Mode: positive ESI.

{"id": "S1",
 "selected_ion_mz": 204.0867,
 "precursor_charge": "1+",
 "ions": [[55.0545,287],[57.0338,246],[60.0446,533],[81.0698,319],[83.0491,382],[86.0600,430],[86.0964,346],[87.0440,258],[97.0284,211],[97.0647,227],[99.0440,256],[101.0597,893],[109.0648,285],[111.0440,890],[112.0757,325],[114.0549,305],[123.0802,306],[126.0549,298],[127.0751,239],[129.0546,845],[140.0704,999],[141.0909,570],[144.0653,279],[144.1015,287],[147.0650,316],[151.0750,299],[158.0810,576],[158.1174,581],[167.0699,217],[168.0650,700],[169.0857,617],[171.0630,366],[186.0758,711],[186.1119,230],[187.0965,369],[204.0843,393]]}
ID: The ion is C8H14NO5+. Observed at 0.5 min.
Peaks: 204.0843 C8H14NO5+ (precursor); 186.0758 C8H12NO4+ (loss of H2O); 168.0650 C8H10NO3+ (loss of 2 H2O); 158.0810 C7H12NO3+ (loss of CH2O2); 147.0650 C6H11O4+ (loss of C2H3NO); 144.0653 C6H10NO3+ (loss of C2H4O2); 140.0704 C7H10NO2+ (loss of CH2O2 + H2O); 129.0546 C6H9O3+ (loss of C2H5NO2); 127.0751 C7H11O2+ (loss of CH3NO3); 126.0549 C6H8NO2+ (loss of C2H6O3); 114.0549 C5H8NO2+ (loss of C3H6O3); 112.0757 C6H10NO+ (loss of C2H4O4); 111.0440 C6H7O2+ (loss of C2H7NO3); 109.0648 C7H9O+ (loss of CH5NO4); 101.0597 C5H9O2+; 99.0440 C5H7O2+; 97.0647 C6H9O+; 97.0284 C5H5O2+; 87.0440 C4H7O2+; 86.0964 C5H12N+; 86.0600 C4H8NO+; 83.0491 C5H7O+; 81.0698 C6H9+; 60.0446 C2H6NO+; 57.0338 C3H5O+; 55.0545 C4H7+

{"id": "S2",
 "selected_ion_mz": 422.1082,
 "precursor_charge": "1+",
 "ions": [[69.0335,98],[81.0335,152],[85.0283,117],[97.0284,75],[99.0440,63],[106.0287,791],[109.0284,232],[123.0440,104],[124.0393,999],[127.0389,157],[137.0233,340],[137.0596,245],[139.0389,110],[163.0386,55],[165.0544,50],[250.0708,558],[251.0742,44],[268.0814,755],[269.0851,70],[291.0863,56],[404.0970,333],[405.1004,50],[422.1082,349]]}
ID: The ion is C19H20NO10+. Observed at 2.7 min.
Peaks: 422.1082 C19H20NO10+ (precursor); 404.0970 C19H18NO9+ (loss of H2O); 291.0863 C15H15O6+; 268.0814 C12H14NO6+; 250.0708 C12H12NO5+; 165.0544 C9H9O3+; 163.0386 C9H7O3+; 139.0389 C7H7O3+; 137.0596 C8H9O2+; 137.0233 C7H5O3+; 127.0389 C6H7O3+; 124.0393 C6H6NO2+; 123.0440 C7H7O2+; 109.0284 C6H5O2+; 106.0287 C6H4NO+; 99.0440 C5H7O2+; 97.0284 C5H5O2+; 85.0283 C4H5O2+; 81.0335 C5H5O+; 69.0335 C4H5O+

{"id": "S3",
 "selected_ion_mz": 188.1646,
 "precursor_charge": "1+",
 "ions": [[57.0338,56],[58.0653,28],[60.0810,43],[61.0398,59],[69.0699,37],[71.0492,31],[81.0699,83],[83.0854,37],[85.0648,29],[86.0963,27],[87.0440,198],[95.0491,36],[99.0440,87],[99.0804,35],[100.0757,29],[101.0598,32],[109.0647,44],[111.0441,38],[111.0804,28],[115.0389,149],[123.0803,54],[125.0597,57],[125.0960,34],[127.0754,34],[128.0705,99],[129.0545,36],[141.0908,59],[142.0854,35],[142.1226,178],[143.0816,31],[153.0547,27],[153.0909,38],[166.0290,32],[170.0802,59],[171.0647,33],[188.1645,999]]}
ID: The ion is C10H22NO2+. Observed at 0.5 min.
Peaks: 188.1645 C10H22NO2+ (precursor); 142.1226 C8H16NO+ (loss of C2H6O); 111.0804 C7H11O+ (loss of C3H11NO); 101.0598 C5H9O2+ (loss of C5H13N); 100.0757 C5H10NO+ (loss of C5H12O); 99.0804 C6H11O+ (loss of C4H11NO); 99.0440 C5H7O2+ (loss of C5H15N); 95.0491 C6H7O+ (loss of C4H15NO); 87.0440 C4H7O2+; 86.0963 C5H12N+; 85.0648 C5H9O+; 83.0854 C6H11+; 81.0699 C6H9+; 71.0492 C4H7O+; 69.0699 C5H9+; 60.0810 C3H10N+; 58.0653 C3H8N+; 57.0338 C3H5O+

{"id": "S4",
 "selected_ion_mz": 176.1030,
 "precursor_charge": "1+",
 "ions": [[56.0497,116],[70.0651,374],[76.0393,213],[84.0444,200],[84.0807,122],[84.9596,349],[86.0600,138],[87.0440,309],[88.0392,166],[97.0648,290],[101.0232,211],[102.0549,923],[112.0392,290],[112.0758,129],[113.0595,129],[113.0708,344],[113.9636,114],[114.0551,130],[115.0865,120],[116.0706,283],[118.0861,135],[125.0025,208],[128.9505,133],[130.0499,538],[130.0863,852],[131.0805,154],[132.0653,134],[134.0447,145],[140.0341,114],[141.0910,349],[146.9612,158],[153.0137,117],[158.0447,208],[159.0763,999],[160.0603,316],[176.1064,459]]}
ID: Likely formula C6H13N3O3 ([M+H]+, ion C6H14N3O3+). Observed at 0.4 min.
Peaks: 159.0763 C6H11N2O3+ (loss of NH3); 132.0653 C5H10NO3+ (loss of CH4N2); 131.0805 C5H11N2O2+ (loss of CH3NO); 130.0499 C5H8NO3+ (loss of CH6N2); 118.0861 C5H12NO2+ (loss of CH2N2O); 116.0706 C5H10NO2+ (loss of CH4N2O); 115.0865 C5H11N2O+ (loss of CH3NO2); 114.0551 C5H8NO2+ (loss of CH6N2O); 113.0708 C5H9N2O+ (loss of CH5NO2); 112.0392 C5H6NO2+ (loss of CH8N2O); 102.0549 C4H8NO2+ (loss of C2H6N2O); 101.0232 C4H5O3+ (loss of C2H9N3); 88.0392 C3H6NO2+ (loss of C3H8N2O); 87.0440 C4H7O2+ (loss of C2H7N3O); 86.0600 C4H8NO+ (loss of C2H6N2O2); 84.0807 C5H10N+ (loss of CH4N2O3); 84.0444 C4H6NO+ (loss of C2H8N2O2); 76.0393 C2H6NO2+; 70.0651 C4H8N+; 56.0497 C3H6N+
Ranked candidates for C6H13N3O3 [M+H]+: 18% Citrulline, NC(=O)NCCCC(N)C(=O)O; 82% something else

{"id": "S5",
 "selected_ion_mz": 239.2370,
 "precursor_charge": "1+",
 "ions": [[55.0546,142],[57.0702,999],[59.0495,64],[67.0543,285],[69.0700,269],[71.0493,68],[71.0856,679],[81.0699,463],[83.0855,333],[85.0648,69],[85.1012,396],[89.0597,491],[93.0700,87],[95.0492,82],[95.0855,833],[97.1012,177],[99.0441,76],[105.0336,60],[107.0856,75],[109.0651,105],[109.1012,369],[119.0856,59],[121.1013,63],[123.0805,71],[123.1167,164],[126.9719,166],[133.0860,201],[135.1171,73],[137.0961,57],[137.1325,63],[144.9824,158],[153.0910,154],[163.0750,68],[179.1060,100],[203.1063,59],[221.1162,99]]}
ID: The ion is C16H31O+. Observed at 0.1 min.
Peaks: 137.1325 C10H17+; 123.1167 C9H15+; 121.1013 C9H13+; 109.1012 C8H13+; 107.0856 C8H11+; 97.1012 C7H13+; 95.0855 C7H11+; 93.0700 C7H9+; 85.1012 C6H13+; 85.0648 C5H9O+; 83.0855 C6H11+; 81.0699 C6H9+; 71.0856 C5H11+; 71.0493 C4H7O+; 69.0700 C5H9+; 67.0543 C5H7+; 59.0495 C3H7O+; 57.0702 C4H9+; 55.0546 C4H7+

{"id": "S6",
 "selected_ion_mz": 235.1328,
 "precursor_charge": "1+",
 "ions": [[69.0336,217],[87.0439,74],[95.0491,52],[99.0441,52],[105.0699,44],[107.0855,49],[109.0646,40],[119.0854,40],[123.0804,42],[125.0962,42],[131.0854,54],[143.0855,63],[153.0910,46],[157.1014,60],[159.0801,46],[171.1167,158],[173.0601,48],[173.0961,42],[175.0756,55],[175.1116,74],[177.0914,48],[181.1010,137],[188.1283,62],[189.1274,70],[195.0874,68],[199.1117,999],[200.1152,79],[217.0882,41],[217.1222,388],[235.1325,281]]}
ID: The ion is C14H19O3+. Observed at 2.8 min.
Peaks: 235.1325 C14H19O3+ (precursor); 217.1222 C14H17O2+ (loss of H2O); 199.1117 C14H15O+ (loss of 2 H2O); 189.1274 C13H17O+ (loss of CH2O2); 181.1010 C14H13+ (loss of 3 H2O); 177.0914 C11H13O2+ (loss of C3H6O); 175.1116 C12H15O+ (loss of C2H4O2); 175.0756 C11H11O2+ (loss of C3H8O); 173.0961 C12H13O+ (loss of C2H6O2); 173.0601 C11H9O2+ (loss of C3H10O); 171.1167 C13H15+ (loss of CH2O2 + H2O); 159.0801 C11H11O+ (loss of C3H8O2); 157.1014 C12H13+ (loss of C2H6O3); 153.0910 C9H13O2+ (loss of C5H6O); 143.0855 C11H11+ (loss of C3H8O3); 131.0854 C10H11+; 123.0804 C8H11O+; 119.0854 C9H11+; 109.0646 C7H9O+; 107.0855 C8H11+; 105.0699 C8H9+; 99.0441 C5H7O2+; 95.0491 C6H7O+; 87.0439 C4H7O2+; 69.0336 C4H5O+

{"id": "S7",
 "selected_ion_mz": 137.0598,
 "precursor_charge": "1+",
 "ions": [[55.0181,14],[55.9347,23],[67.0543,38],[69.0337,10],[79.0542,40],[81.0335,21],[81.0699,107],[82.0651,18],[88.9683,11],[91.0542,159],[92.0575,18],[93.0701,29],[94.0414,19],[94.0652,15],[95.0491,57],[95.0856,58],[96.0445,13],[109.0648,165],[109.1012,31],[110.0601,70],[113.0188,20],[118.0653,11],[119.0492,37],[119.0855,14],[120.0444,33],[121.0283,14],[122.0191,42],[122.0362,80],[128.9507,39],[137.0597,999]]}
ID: The ion is C8H9O2+. May be an in-source fragment. Observed at 0.5 min.
Peaks: 137.0597 C8H9O2+ (precursor); 122.0362 C7H6O2+•; 121.0283 C7H5O2+ (loss of CH4); 119.0492 C8H7O+ (loss of H2O); 109.0648 C7H9O+ (loss of CO); 95.0491 C6H7O+ (loss of C2H2O); 94.0414 C6H6O+•; 93.0701 C7H9+ (loss of CO2); 91.0542 C7H7+ (loss of CH2O2); 81.0699 C6H9+ (loss of C2O2); 81.0335 C5H5O+ (loss of C3H4O); 79.0542 C6H7+ (loss of C2H2O2); 69.0337 C4H5O+ (loss of C4H4O); 67.0543 C5H7+ (loss of C3H2O2); 55.0181 C3H3O+ (loss of C5H6O)

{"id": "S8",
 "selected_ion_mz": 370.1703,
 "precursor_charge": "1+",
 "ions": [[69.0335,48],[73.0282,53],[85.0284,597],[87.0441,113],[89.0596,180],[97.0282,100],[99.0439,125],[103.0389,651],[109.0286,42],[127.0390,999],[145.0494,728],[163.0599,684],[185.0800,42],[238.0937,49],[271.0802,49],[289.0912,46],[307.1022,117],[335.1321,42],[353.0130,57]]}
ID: Likely formula C14H24O10 ([M+NH4]+, ion C14H28NO10+). Class: Saccharolipids. Observed at 0.9 min.
Peaks: 307.1022 C12H19O9+ (loss of C2H9NO); 289.0912 C12H17O8+ (loss of C2H11NO2); 271.0802 C12H15O7+ (loss of C2H13NO3); 185.0800 C9H13O4+; 163.0599 C6H11O5+; 145.0494 C6H9O4+; 127.0390 C6H7O3+; 109.0286 C6H5O2+; 103.0389 C4H7O3+; 99.0439 C5H7O2+; 97.0282 C5H5O2+; 89.0596 C4H9O2+; 87.0441 C4H7O2+; 85.0284 C4H5O2+; 73.0282 C3H5O2+; 69.0335 C4H5O+
Ranked candidates for C14H24O10 [M+NH4]+: 23% CCOC1OC(COC(=O)CC(C)(O)CC(=O)O)C(O)C(O)C1O; 7% CCOC1OC(CO)C(OC(=O)CC(C)(O)CC(=O)O)C(O)C1O; 70% something else

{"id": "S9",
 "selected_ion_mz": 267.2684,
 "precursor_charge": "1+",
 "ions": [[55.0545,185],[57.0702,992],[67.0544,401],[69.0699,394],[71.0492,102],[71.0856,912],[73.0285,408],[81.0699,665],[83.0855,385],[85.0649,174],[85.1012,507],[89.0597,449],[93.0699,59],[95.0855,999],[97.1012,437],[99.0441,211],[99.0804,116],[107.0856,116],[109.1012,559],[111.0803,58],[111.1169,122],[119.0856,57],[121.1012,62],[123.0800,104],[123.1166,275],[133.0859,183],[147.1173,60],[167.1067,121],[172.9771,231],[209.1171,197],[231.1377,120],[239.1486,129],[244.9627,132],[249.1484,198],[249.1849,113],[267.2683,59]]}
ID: The ion is C18H35O+. Class: Fatty Acyls. Observed at 0.1 min.
Peaks: 267.2683 C18H35O+ (precursor); 123.1166 C9H15+; 121.1012 C9H13+; 111.1169 C8H15+; 111.0803 C7H11O+; 109.1012 C8H13+; 107.0856 C8H11+; 99.0804 C6H11O+; 97.1012 C7H13+; 95.0855 C7H11+; 93.0699 C7H9+; 85.1012 C6H13+; 85.0649 C5H9O+; 83.0855 C6H11+; 81.0699 C6H9+; 71.0856 C5H11+; 71.0492 C4H7O+; 69.0699 C5H9+; 67.0544 C5H7+; 57.0702 C4H9+; 55.0545 C4H7+

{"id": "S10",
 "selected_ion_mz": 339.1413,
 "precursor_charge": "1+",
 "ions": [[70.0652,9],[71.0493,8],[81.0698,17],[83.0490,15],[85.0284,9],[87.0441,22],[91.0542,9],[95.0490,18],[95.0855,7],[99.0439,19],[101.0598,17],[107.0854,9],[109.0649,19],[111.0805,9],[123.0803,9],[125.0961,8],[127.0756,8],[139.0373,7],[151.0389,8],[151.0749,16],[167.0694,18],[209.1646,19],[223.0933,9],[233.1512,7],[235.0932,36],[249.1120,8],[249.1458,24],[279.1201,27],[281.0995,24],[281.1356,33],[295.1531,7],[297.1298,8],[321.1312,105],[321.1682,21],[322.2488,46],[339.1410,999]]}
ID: Likely formula C15H24O7 ([M+Na]+, ion C15H24NaO7+). Observed at 2.5 min.
Peaks: 339.1410 C15H24NaO7+ (precursor); 321.1312 C15H22NaO6+ (loss of H2O); 297.1298 C13H22NaO6+ (loss of C2H2O); 281.1356 C13H22NaO5+ (loss of C2H2O2); 281.0995 C12H18NaO6+ (loss of C3H6O); 279.1201 C13H20NaO5+ (loss of C2H4O2); 249.1458 C13H22NaO3+ (loss of C2H2O4); 249.1120 C14H17O4+ (loss of CH7NaO3); 235.0932 C11H16NaO4+; 233.1512 C13H22NaO2+; 223.0933 C10H16NaO4+; 167.0694 C9H11O3+; 151.0749 C9H11O2+; 151.0389 C8H7O3+; 139.0373 C5H8NaO3+; 127.0756 C7H11O2+; 123.0803 C8H11O+; 111.0805 C7H11O+; 109.0649 C7H9O+; 107.0854 C8H11+; 101.0598 C5H9O2+; 99.0439 C5H7O2+; 95.0855 C7H11+; 95.0490 C6H7O+; 91.0542 C7H7+; 87.0441 C4H7O2+; 85.0284 C4H5O2+; 83.0490 C5H7O+; 81.0698 C6H9+; 71.0493 C4H7O+

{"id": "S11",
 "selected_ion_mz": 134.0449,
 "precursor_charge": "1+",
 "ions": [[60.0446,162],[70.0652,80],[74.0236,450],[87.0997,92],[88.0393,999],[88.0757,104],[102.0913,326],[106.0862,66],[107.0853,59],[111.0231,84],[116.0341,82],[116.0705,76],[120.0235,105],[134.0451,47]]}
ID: C4H7NO4, seen as [M+H]+; assigned to Aspartic acid, NC(CC(=O)O)C(=O)O. Class: Carboxylic acids and derivatives. Observed at 0.3 min.
Peaks: 134.0451 C4H8NO4+ (precursor); 116.0341 C4H6NO3+ (loss of H2O); 88.0393 C3H6NO2+ (loss of CH2O2); 74.0236 C2H4NO2+ (loss of C2H4O2); 60.0446 C2H6NO+ (loss of C2H2O3)
Ranked candidates for C4H7NO4 [M+H]+: 90% Aspartic acid, NC(CC(=O)O)C(=O)O; 10% something else

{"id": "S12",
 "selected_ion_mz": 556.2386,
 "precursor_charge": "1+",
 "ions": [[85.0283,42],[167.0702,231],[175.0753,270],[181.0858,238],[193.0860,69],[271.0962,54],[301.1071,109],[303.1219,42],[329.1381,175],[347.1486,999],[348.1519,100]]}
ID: Likely formula C26H34O12 ([M+NH4]+, ion C26H38NO12+). Class: 2-arylbenzofuran flavonoids. Observed at 2.8 min.
Peaks: 347.1486 C19H23O6+; 329.1381 C19H21O5+; 303.1219 C17H19O5+; 301.1071 C17H17O5+; 271.0962 C16H15O4+; 193.0860 C11H13O3+; 181.0858 C10H13O3+; 175.0753 C11H11O2+; 167.0702 C9H11O3+; 85.0283 C4H5O2+

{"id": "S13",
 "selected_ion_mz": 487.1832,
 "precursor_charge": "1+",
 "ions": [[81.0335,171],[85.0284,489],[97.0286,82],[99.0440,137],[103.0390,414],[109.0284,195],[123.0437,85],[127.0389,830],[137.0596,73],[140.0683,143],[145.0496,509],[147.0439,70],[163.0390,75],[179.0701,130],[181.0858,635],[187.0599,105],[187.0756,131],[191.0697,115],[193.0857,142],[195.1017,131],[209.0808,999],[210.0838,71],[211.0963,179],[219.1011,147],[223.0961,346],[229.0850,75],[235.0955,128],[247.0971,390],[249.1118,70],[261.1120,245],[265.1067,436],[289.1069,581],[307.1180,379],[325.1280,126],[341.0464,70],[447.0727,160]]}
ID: The ion is C22H31O12+. Observed at 2.6 min.
Peaks: 325.1280 C16H21O7+; 307.1180 C16H19O6+; 289.1069 C16H17O5+; 265.1067 C14H17O5+; 261.1120 C15H17O4+; 249.1118 C14H17O4+; 247.0971 C14H15O4+; 235.0955 C13H15O4+; 229.0850 C14H13O3+; 223.0961 C12H15O4+; 219.1011 C13H15O3+; 211.0963 C11H15O4+; 209.0808 C11H13O4+; 195.1017 C11H15O3+; 193.0857 C11H13O3+; 191.0697 C11H11O3+; 187.0756 C12H11O2+; 187.0599 C8H11O5+; 181.0858 C10H13O3+; 179.0701 C10H11O3+; 163.0390 C9H7O3+; 147.0439 C9H7O2+; 145.0496 C6H9O4+; 137.0596 C8H9O2+; 127.0389 C6H7O3+; 123.0437 C7H7O2+; 109.0284 C6H5O2+; 103.0390 C4H7O3+; 99.0440 C5H7O2+; 97.0286 C5H5O2+; 85.0284 C4H5O2+; 81.0335 C5H5O+

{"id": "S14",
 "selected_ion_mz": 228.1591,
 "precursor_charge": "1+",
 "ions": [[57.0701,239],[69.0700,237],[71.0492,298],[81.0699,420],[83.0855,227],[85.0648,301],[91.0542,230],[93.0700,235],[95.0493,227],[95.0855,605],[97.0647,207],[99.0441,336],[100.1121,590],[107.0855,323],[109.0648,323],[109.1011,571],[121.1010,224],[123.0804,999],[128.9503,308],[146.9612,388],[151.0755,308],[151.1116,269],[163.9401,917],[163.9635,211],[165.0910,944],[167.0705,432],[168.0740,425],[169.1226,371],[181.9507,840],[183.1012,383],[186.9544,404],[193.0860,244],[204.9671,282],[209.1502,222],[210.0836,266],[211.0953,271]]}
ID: The ion is C12H22NO3+. Observed at 1.2 min.
Peaks: 183.1012 C10H15O3+ (loss of C2H7N); 169.1226 C10H17O2+ (loss of C2H5NO); 165.0910 C10H13O2+ (loss of C2H9NO); 151.1116 C10H15O+ (loss of C2H7NO2); 151.0755 C9H11O2+ (loss of C3H11NO); 123.0804 C8H11O+; 121.1010 C9H13+; 109.1011 C8H13+; 109.0648 C7H9O+; 107.0855 C8H11+; 99.0441 C5H7O2+; 97.0647 C6H9O+; 95.0855 C7H11+; 95.0493 C6H7O+; 93.0700 C7H9+; 91.0542 C7H7+; 85.0648 C5H9O+; 83.0855 C6H11+; 81.0699 C6H9+; 71.0492 C4H7O+; 69.0700 C5H9+; 57.0701 C4H9+

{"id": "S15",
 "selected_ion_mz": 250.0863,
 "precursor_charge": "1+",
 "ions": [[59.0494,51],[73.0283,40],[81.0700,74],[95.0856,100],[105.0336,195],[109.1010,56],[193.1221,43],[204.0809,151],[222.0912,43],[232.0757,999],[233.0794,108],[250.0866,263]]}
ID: The ion is C16H12NO2+. Observed at 0.1 min.
Peaks: 250.0866 C16H12NO2+ (precursor); 232.0757 C16H10NO+ (loss of H2O); 222.0912 C15H12NO+ (loss of CO); 204.0809 C15H10N+ (loss of CH2O2); 105.0336 C7H5O+; 73.0283 C3H5O2+

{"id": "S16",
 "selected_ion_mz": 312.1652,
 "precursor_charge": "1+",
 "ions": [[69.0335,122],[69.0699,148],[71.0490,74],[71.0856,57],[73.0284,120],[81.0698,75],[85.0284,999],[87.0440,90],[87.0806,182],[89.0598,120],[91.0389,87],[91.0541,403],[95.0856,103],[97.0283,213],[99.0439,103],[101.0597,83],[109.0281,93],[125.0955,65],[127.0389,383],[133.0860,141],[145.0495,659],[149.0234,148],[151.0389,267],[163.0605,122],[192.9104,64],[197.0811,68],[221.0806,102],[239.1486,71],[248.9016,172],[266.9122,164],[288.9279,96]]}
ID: Likely formula C12H22O8 ([M+NH4]+, ion C12H26NO8+). Observed at 1.3 min.
Peaks: 239.1486 C10H23O6+ (loss of C2H3NO2); 197.0811 C10H13O4+; 163.0605 C6H11O5+; 151.0389 C8H7O3+; 149.0234 C8H5O3+; 145.0495 C6H9O4+; 133.0860 C6H13O3+; 127.0389 C6H7O3+; 109.0281 C6H5O2+; 101.0597 C5H9O2+; 99.0439 C5H7O2+; 97.0283 C5H5O2+; 95.0856 C7H11+; 91.0541 C7H7+; 91.0389 C3H7O3+; 89.0598 C4H9O2+; 87.0806 C5H11O+; 87.0440 C4H7O2+; 85.0284 C4H5O2+; 81.0698 C6H9+; 73.0284 C3H5O2+; 71.0856 C5H11+; 71.0490 C4H7O+; 69.0699 C5H9+; 69.0335 C4H5O+

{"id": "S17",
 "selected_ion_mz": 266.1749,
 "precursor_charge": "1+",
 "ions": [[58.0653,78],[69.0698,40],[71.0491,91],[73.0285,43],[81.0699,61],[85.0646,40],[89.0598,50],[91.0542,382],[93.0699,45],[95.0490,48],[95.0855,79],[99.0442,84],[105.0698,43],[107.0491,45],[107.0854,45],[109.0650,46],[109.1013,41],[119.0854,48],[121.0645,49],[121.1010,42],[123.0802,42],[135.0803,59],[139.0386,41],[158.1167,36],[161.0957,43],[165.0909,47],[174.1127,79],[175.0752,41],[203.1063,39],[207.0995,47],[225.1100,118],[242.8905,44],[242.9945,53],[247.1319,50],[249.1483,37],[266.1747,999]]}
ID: The ion is C15H24NO3+. Observed at 0.9 min.
Peaks: 266.1747 C15H24NO3+ (precursor); 249.1483 C15H21O3+ (loss of NH3); 203.1063 C13H15O2+ (loss of C2H9NO); 174.1127 C8H16NO3+ (loss of C7H8); 165.0909 C10H13O2+; 161.0957 C11H13O+; 158.1167 C8H16NO2+; 139.0386 C7H7O3+; 135.0803 C9H11O+; 123.0802 C8H11O+; 121.1010 C9H13+; 121.0645 C8H9O+; 119.0854 C9H11+; 109.1013 C8H13+; 109.0650 C7H9O+; 107.0854 C8H11+; 107.0491 C7H7O+; 105.0698 C8H9+; 99.0442 C5H7O2+; 95.0855 C7H11+; 95.0490 C6H7O+; 93.0699 C7H9+; 91.0542 C7H7+; 85.0646 C5H9O+; 81.0699 C6H9+; 73.0285 C3H5O2+; 71.0491 C4H7O+; 69.0698 C5H9+; 58.0653 C3H8N+

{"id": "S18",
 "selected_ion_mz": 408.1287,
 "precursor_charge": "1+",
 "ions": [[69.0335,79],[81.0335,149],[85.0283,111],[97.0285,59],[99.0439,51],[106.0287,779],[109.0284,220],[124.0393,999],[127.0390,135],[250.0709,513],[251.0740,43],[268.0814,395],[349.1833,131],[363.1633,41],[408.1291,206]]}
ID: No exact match. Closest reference: Poliothrysoside, O=C(OCC1OC(Oc2ccc(O)cc2CO)C(O)C(O)C1O)c1ccccc1 ([M+H]+ 407.1337), shifted by +0.9952 (+N -CH). Formula C19H21NO9, [M+H]+. The formula is firmer than the structure. Observed at 2.7 min.
Peaks: 408.1291 C19H22NO9+ (precursor); 268.0814 C12H14NO6+; 250.0709 C12H12NO5+; 127.0390 C6H7O3+; 124.0393 C6H6NO2+; 109.0284 C6H5O2+; 106.0287 C6H4NO+; 97.0285 C5H5O2+; 85.0283 C4H5O2+; 81.0335 C5H5O+

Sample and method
Source given for the study: built environment
MS platform: Q Exactive
Run details: setting: office building; material: metal surface swab; surface location: building_door_handle; extract: 50% ethanol; method: C18 positive ESI Q Exactive Plus
Title: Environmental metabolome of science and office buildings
Keywords: built environment
Repository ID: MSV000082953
